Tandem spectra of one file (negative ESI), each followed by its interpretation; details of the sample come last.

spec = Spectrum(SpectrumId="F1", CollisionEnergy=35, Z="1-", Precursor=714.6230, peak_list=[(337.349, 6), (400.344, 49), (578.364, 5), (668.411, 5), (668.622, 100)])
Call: Ion C42H84NO7-, likely [M+HCOO]- of C41H83NO5; structure open. Class: Sphingolipids. Eluted at 561 s.

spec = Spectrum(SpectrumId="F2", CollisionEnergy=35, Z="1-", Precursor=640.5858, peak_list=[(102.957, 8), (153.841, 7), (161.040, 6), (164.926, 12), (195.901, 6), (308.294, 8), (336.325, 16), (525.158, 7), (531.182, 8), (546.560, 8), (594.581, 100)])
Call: Composition C39H78NO5-; not identified further. Eluted at 569 s.

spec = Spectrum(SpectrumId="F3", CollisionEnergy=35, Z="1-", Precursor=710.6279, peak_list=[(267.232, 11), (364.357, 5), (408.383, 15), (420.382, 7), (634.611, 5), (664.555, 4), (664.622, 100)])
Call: Composition C43H84NO6-; not identified further. Class: Sphingolipids. Eluted at 574 s.

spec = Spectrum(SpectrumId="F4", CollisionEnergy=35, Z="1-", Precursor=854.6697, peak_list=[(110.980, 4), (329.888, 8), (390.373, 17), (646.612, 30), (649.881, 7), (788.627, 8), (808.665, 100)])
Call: Composition C49H92NO10-; not identified further. Eluted at 554 s.

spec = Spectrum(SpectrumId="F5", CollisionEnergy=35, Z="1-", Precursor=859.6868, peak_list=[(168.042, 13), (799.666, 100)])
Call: sphingomyelin; SM 42:1;O2; C47H95N2O6P; [M+HCOO]-. Eluted at 576 s.

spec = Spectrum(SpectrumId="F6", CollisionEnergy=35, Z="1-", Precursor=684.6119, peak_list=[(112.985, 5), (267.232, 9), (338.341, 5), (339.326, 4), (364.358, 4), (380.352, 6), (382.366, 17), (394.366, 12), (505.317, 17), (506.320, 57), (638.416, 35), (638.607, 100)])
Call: Composition C41H82NO6-; not identified further. Class: Sphingolipids. Eluted at 570 s.

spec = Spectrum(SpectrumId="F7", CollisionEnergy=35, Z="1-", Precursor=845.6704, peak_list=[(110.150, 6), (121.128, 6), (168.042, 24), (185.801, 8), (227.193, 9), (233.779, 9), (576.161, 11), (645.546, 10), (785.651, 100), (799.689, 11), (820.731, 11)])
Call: sphingomyelin; SM 41:1;O2; C46H93N2O6P; [M+HCOO]-. Eluted at 568 s.

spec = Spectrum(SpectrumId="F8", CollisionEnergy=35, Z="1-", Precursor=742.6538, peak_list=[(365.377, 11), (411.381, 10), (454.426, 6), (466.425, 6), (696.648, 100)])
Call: Composition C44H88NO7-; not identified further. Class: Sphingolipids. Eluted at 586 s.

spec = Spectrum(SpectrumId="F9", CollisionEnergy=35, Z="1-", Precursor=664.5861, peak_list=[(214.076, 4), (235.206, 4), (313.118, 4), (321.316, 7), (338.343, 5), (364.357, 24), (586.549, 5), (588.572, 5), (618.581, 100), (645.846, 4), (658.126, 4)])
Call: Composition C41H78NO5-; not identified further. Class: Fatty Acyls. Eluted at 566 s.

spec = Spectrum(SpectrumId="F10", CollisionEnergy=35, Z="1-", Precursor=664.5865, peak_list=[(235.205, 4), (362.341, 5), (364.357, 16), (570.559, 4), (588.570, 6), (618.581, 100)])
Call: Composition C41H78NO5-; not identified further. Class: Fatty Acyls. Eluted at 559 s.

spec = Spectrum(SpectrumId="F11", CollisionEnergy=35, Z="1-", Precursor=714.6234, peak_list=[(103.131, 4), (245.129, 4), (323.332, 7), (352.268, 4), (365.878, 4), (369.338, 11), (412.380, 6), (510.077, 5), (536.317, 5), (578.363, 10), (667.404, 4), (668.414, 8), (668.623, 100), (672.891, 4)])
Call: Ion C42H84NO7-, likely [M+HCOO]- of C41H83NO5; structure open. Class: Sphingolipids. Eluted at 580 s.

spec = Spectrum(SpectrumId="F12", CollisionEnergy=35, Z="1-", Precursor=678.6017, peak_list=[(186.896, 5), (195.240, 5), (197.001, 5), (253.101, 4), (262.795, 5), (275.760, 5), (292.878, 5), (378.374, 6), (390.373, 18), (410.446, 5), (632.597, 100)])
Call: Composition C42H80NO5-; not identified further. Eluted at 577 s.

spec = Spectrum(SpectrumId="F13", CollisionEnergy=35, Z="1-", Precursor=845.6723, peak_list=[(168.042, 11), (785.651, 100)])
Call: sphingomyelin; SM 41:1;O2; C46H93N2O6P; [M+HCOO]-. Sum composition; the individual chains are not resolved. Eluted at 564 s.

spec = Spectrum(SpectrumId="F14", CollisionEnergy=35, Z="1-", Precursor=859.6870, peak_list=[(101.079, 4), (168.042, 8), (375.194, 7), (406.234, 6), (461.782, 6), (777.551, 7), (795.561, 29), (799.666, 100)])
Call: Level 3: SM 42:1;O2 | C47H95N2O6P | [M+HCOO]-. Sum composition; the individual chains are not resolved. Eluted at 557 s.

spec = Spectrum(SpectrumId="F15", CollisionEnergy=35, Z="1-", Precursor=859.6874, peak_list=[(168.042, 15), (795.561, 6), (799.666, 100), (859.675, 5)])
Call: SM 42:1;O2, C47H95N2O6P, [M+HCOO]-; sphingomyelin by its class-specific fragments. Eluted at 586 s.

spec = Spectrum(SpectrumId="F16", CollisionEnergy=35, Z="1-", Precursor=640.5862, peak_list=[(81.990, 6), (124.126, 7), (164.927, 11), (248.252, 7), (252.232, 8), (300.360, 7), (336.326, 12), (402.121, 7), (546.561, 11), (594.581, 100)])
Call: Composition C39H78NO5-; not identified further. Eluted at 572 s.

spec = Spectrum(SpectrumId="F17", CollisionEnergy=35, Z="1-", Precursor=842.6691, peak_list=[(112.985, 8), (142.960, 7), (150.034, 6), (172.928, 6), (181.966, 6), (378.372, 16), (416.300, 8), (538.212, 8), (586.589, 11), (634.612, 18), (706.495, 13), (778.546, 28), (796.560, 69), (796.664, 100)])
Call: Composition C48H92NO10-; not identified further. Eluted at 574 s.

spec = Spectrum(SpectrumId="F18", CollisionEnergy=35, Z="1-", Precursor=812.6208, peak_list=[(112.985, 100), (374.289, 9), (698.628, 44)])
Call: Composition C44H87NNaO10-; not identified further. This ion alone may not settle the call. Eluted at 567 s.

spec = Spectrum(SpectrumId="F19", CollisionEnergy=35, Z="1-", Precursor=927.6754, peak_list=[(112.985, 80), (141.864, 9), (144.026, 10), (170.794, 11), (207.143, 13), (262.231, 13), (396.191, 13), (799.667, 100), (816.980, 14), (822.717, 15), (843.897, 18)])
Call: Composition C49H97N2NaO10P-; not identified further. This ion alone may not settle the call. Eluted at 583 s.

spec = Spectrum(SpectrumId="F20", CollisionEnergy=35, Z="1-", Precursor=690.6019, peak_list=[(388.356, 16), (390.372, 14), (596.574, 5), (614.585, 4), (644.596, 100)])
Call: Composition C43H80NO5-; not identified further. Eluted at 563 s.

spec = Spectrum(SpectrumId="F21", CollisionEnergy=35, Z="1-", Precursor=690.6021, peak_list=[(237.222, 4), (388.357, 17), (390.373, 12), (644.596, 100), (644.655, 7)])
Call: Composition C43H80NO5-; not identified further. Eluted at 567 s.

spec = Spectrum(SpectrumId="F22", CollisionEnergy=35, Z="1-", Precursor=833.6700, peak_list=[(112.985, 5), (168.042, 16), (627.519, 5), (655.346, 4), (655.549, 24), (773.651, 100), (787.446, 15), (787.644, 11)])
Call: Lipid: SM 40:0;O2 (C45H93N2O6P, [M+HCOO]-). Eluted at 554 s.

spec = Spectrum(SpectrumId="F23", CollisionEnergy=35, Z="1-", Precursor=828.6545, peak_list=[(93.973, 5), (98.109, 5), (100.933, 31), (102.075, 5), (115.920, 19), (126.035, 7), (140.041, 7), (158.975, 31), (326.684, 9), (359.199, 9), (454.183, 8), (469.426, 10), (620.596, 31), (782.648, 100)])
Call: Composition C47H90NO10-; not identified further. Eluted at 557 s.

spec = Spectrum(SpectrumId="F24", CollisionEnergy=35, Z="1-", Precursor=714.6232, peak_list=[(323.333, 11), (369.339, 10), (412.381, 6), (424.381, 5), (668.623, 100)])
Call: Ion C42H84NO7-, likely [M+HCOO]- of C41H83NO5; structure open. Class: Sphingolipids. Eluted at 577 s.

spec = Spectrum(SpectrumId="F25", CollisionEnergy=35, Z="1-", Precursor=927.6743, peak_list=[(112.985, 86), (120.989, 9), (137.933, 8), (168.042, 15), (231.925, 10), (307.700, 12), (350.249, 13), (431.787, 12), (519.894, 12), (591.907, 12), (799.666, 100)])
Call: Composition C49H97N2NaO10P-; not identified further. This ion alone may not settle the call. Eluted at 577 s.

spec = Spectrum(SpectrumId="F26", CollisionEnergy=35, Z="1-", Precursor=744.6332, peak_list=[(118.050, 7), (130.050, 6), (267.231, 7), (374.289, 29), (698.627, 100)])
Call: Composition C43H86NO8-; not identified further. Eluted at 569 s.

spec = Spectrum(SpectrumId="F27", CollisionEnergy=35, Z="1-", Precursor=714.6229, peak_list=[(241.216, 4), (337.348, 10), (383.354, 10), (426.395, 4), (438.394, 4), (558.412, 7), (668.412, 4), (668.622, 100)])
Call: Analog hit: Cer 44:0;O4 | [M+HCOO]- | delta -42.0470 | -C3H6. 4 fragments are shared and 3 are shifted. Ion C42H84NO7-, neutral C41H83NO5. Treat the relationship as a lead only. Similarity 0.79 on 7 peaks. Eluted at 571 s.

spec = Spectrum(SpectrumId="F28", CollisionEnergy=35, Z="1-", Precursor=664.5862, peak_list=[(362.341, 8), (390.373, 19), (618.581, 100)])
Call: Composition C41H78NO5-; not identified further. Class: Sphingolipids. Eluted at 556 s.

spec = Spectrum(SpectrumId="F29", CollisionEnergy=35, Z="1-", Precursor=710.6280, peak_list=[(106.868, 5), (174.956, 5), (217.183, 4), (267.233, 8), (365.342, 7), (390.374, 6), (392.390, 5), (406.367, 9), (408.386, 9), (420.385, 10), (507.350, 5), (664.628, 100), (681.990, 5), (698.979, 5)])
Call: Composition C43H84NO6-; not identified further. Class: Sphingolipids. Eluted at 568 s.

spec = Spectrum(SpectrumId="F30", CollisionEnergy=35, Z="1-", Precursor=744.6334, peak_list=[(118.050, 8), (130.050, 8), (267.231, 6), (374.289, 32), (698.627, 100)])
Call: Composition C43H86NO8-; not identified further. Eluted at 566 s.

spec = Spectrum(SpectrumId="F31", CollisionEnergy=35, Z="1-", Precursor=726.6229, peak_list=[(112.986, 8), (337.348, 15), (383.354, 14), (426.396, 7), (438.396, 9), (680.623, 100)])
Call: Ion C43H84NO7-, likely [M+HCOO]- of C42H83NO5; structure open. Class: Sphingolipids. Eluted at 574 s.

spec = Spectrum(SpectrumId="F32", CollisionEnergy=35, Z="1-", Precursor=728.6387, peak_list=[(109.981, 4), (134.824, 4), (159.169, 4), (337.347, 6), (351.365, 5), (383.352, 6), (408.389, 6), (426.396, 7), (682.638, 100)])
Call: Composition C43H86NO7-; not identified further. Class: Sphingolipids. Eluted at 588 s.

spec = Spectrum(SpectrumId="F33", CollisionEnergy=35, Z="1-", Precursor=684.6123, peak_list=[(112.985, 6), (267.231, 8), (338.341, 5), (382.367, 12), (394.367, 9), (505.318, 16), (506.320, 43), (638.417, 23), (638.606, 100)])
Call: Composition C41H82NO6-; not identified further. Class: Sphingolipids. Eluted at 576 s.

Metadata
Species: Homo sapiens
Acquired on: Obitrap ID-X Tribrid
Clinical group: deceased body donor
Decomposition stage: Skeletonised
Time: 834 days post-mortem
Method: HILIC, negative ESI, metabolomics
Material: tibial bone
Title: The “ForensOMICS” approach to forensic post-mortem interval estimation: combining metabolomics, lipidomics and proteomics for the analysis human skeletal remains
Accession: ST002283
